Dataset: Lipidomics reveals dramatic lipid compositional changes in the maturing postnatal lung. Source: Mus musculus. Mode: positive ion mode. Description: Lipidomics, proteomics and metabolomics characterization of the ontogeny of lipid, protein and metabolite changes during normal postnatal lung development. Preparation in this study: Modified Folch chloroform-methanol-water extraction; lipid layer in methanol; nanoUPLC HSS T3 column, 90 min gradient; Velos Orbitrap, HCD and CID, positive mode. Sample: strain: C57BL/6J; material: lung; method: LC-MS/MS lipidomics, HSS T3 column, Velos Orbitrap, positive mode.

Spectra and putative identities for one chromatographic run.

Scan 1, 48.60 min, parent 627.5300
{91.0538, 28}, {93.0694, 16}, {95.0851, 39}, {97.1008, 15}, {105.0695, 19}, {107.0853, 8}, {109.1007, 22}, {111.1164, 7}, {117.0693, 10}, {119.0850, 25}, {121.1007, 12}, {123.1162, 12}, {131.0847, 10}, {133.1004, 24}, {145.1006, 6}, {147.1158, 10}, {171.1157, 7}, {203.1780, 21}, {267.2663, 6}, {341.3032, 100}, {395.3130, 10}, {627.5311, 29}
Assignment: Ion C41H71O4+, likely [M+H-H2O]+ of C41H72O5; structure open. Class: Glycerolipids.
Peak assignments: m/z 91.0538 C7H7+; m/z 93.0694 C7H9+; m/z 95.0851 C7H11+; m/z 97.1008 C7H13+; m/z 105.0695 C8H9+; m/z 107.0853 C8H11+; m/z 109.1007 C8H13+; m/z 111.1164 C8H15+; m/z 117.0693 C9H9+; m/z 119.0850 C9H11+; m/z 121.1007 C9H13+; m/z 123.1162 C9H15+; m/z 131.0847 C10H11+; m/z 133.1004 C10H13+; m/z 145.1006 C11H13+; m/z 147.1158 C11H15+; m/z 171.1157 C13H15+; m/z 203.1780 C15H23+; m/z 267.2663 C18H35O+; m/z 341.3032 C21H41O3+; m/z 395.3130 C24H43O4+; m/z 627.5311 precursor

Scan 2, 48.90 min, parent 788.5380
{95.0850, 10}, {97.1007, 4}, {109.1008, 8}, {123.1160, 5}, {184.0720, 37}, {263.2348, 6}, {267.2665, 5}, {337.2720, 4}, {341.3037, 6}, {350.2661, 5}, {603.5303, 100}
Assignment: PS 36:2, C42H78NO10P, [M+H]+; phosphatidylserine by its class-specific fragments.
Peak assignments: m/z 95.0850 C7H11+; m/z 109.1008 C8H13+; m/z 123.1160 C9H15+; m/z 263.2348 C18H31O+; m/z 267.2665 C18H35O+; m/z 337.2720 C21H37O3+; m/z 341.3037 C21H41O3+; m/z 350.2661 C21H36NO3+; m/z 603.5303 C39H71O4+

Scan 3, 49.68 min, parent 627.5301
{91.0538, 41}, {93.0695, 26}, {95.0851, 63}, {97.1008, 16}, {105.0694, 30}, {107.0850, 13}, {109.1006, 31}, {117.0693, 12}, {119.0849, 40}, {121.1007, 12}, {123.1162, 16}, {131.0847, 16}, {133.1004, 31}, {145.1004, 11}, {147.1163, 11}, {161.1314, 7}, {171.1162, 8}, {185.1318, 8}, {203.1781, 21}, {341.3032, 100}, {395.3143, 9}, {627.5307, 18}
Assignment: Ion C41H71O4+, likely [M+H-H2O]+ of C41H72O5; structure open. Class: Glycerolipids.
Peak assignments: m/z 91.0538 C7H7+; m/z 93.0695 C7H9+; m/z 95.0851 C7H11+; m/z 97.1008 C7H13+; m/z 105.0694 C8H9+; m/z 107.0850 C8H11+; m/z 109.1006 C8H13+; m/z 117.0693 C9H9+; m/z 119.0849 C9H11+; m/z 121.1007 C9H13+; m/z 123.1162 C9H15+; m/z 131.0847 C10H11+; m/z 133.1004 C10H13+; m/z 145.1004 C11H13+; m/z 147.1163 C11H15+; m/z 161.1314 C12H17+; m/z 171.1162 C13H15+; m/z 185.1318 C14H17+; m/z 203.1781 C15H23+; m/z 341.3032 C21H41O3+; m/z 395.3143 C24H43O4+; m/z 627.5307 precursor

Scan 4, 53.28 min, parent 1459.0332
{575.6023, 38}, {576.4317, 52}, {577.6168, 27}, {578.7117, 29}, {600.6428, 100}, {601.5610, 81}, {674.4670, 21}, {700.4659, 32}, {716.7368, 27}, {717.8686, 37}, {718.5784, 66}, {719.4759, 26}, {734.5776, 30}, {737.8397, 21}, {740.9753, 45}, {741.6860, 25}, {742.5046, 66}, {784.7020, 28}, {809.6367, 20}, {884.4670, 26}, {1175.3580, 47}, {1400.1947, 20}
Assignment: No confident match or formula.

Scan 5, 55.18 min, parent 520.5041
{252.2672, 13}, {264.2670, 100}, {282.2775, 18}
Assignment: Head-group and chain ions give ceramide: Cer 18:1;O2/16:0, C34H67NO3, [M+H-H2O]+. Double-bond positions are not determined.
Peak assignments: m/z 252.2672 C17H34N+; m/z 264.2670 C18H34N+; m/z 282.2775 C18H36NO+

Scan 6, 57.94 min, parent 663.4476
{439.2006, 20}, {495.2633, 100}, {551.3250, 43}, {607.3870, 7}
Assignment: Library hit: Tris(2,4-di-tert-butylphenyl)phosphate; C42H63O4P; [M+H]+; CC(C)(C)c1ccc(OP(=O)(Oc2ccc(C(C)(C)C)cc2C(C)(C)C)Oc2ccc(C(C)(C)C)cc2C(C)(C)C)c(C(C)(C)C)c1. Isomers are not excluded. Class: Organic phosphoric acids and derivatives.
Peak assignments: m/z 439.2006 C26H32O4P+; m/z 495.2633 C30H40O4P+; m/z 551.3250 C34H48O4P+; m/z 607.3870 C38H56O4P+ (C4H8 lost)

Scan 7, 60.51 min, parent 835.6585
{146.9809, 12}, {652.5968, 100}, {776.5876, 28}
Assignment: [M+Na]+ of SM 42:2;O2, C47H93N2O6P.
Peak assignments: m/z 146.9809 C2H5NaO4P+; m/z 776.5876 C44H84NNaO6P+ (C3H9N lost)

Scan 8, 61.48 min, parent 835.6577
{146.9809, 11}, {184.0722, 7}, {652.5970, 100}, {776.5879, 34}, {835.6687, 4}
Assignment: [M+Na]+ of SM 42:2;O2, C47H93N2O6P.
Peak assignments: m/z 146.9809 C2H5NaO4P+; m/z 776.5879 C44H84NNaO6P+ (C3H9N lost); m/z 835.6687 precursor

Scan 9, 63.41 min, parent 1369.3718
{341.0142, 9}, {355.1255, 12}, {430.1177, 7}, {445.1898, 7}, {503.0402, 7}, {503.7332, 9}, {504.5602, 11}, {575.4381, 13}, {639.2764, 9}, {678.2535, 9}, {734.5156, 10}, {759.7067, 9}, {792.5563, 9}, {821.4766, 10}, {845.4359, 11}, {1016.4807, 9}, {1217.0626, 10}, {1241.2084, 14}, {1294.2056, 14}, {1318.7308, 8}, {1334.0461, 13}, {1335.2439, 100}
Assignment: Unknown.

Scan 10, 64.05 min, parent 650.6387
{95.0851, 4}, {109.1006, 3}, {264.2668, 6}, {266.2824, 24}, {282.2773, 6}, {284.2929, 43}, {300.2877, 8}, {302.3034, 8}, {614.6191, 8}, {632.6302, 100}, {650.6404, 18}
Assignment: Ion C42H84NO3+, likely [M+H]+ of C42H83NO3; structure open. Class: Sphingolipids.
Peak assignments: m/z 95.0851 C7H11+; m/z 264.2668 C18H34N+; m/z 266.2824 C18H36N+; m/z 282.2773 C18H36NO+; m/z 284.2929 C18H38NO+; m/z 300.2877 C18H38NO2+; m/z 302.3034 C18H40NO2+; m/z 614.6191 C42H80NO+ (2 H2O lost); m/z 632.6302 C42H82NO2+ (H2O lost); m/z 650.6404 precursor

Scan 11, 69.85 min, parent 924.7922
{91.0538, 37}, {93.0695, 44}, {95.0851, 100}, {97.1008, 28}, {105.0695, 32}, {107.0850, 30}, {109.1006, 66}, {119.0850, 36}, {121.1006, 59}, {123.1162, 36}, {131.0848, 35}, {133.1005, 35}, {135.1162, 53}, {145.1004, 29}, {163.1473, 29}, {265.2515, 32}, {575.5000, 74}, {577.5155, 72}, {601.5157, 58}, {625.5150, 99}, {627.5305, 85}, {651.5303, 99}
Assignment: triacylglycerol; TG 56:6; C59H102O6; [M+NH4]+.
Peak assignments: m/z 91.0538 C7H7+; m/z 93.0695 C7H9+; m/z 95.0851 C7H11+; m/z 97.1008 C7H13+; m/z 105.0695 C8H9+; m/z 107.0850 C8H11+; m/z 109.1006 C8H13+; m/z 119.0850 C9H11+; m/z 121.1006 C9H13+; m/z 123.1162 C9H15+; m/z 131.0848 C10H11+; m/z 133.1005 C10H13+; m/z 135.1162 C10H15+; m/z 145.1004 C11H13+; m/z 163.1473 C12H19+; m/z 265.2515 C18H33O+; m/z 575.5000 C37H67O4+; m/z 577.5155 C37H69O4+; m/z 601.5157 C39H69O4+; m/z 625.5150 C41H69O4+; m/z 627.5305 C41H71O4+; m/z 651.5303 C43H71O4+

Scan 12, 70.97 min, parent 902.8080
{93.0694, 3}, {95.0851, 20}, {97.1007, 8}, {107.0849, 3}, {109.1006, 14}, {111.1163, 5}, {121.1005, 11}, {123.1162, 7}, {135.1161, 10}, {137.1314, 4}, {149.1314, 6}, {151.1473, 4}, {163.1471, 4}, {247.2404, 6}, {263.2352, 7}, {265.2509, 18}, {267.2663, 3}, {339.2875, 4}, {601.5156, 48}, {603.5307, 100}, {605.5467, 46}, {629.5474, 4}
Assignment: Lipid: TG 54:3 (C57H104O6, [M+NH4]+). Sum composition; the individual chains are not resolved.
Peak assignments: m/z 95.0851 C7H11+; m/z 97.1007 C7H13+; m/z 109.1006 C8H13+; m/z 111.1163 C8H15+; m/z 121.1005 C9H13+; m/z 123.1162 C9H15+; m/z 135.1161 C10H15+; m/z 137.1314 C10H17+; m/z 149.1314 C11H17+; m/z 247.2404 C18H31+; m/z 263.2352 C18H31O+; m/z 265.2509 C18H33O+; m/z 339.2875 C21H39O3+; m/z 601.5156 C39H69O4+; m/z 603.5307 C39H71O4+; m/z 605.5467 C39H73O4+

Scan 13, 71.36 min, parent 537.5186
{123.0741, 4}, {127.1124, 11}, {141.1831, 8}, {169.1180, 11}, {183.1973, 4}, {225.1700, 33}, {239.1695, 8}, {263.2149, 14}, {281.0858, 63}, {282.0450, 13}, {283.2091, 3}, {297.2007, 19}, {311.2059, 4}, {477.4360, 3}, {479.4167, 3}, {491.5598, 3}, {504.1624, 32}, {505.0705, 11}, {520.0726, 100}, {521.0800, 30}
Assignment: Unknown.

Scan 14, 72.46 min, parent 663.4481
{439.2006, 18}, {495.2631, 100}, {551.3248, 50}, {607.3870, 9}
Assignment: C42H63O4P, seen as [M+H]+. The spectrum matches Tris(2,4-di-tert-butylphenyl)phosphate, CC(C)(C)c1ccc(OP(=O)(Oc2ccc(C(C)(C)C)cc2C(C)(C)C)Oc2ccc(C(C)(C)C)cc2C(C)(C)C)c(C(C)(C)C)c1 (MSI level 2). Class: Organic acids and derivatives / Organic phosphoric acids and derivatives.
Peak assignments: m/z 439.2006 C26H32O4P+; m/z 495.2631 C30H40O4P+; m/z 551.3248 C34H48O4P+; m/z 607.3870 C38H56O4P+ (C4H8 lost)

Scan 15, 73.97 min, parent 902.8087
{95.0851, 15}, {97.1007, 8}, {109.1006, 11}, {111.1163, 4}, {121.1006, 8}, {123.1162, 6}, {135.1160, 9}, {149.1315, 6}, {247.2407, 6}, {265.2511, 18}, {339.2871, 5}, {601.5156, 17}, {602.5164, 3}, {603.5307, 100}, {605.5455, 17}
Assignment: [M+NH4]+ of TG 54:3, C57H104O6 (rule-based lipid annotation). Only the total of carbons and double bonds is known.
Peak assignments: m/z 95.0851 C7H11+; m/z 97.1007 C7H13+; m/z 109.1006 C8H13+; m/z 111.1163 C8H15+; m/z 121.1006 C9H13+; m/z 123.1162 C9H15+; m/z 135.1160 C10H15+; m/z 149.1315 C11H17+; m/z 247.2407 C18H31+; m/z 265.2511 C18H33O+; m/z 339.2871 C21H39O3+; m/z 601.5156 C39H69O4+; m/z 603.5307 C39H71O4+; m/z 605.5455 C39H73O4+
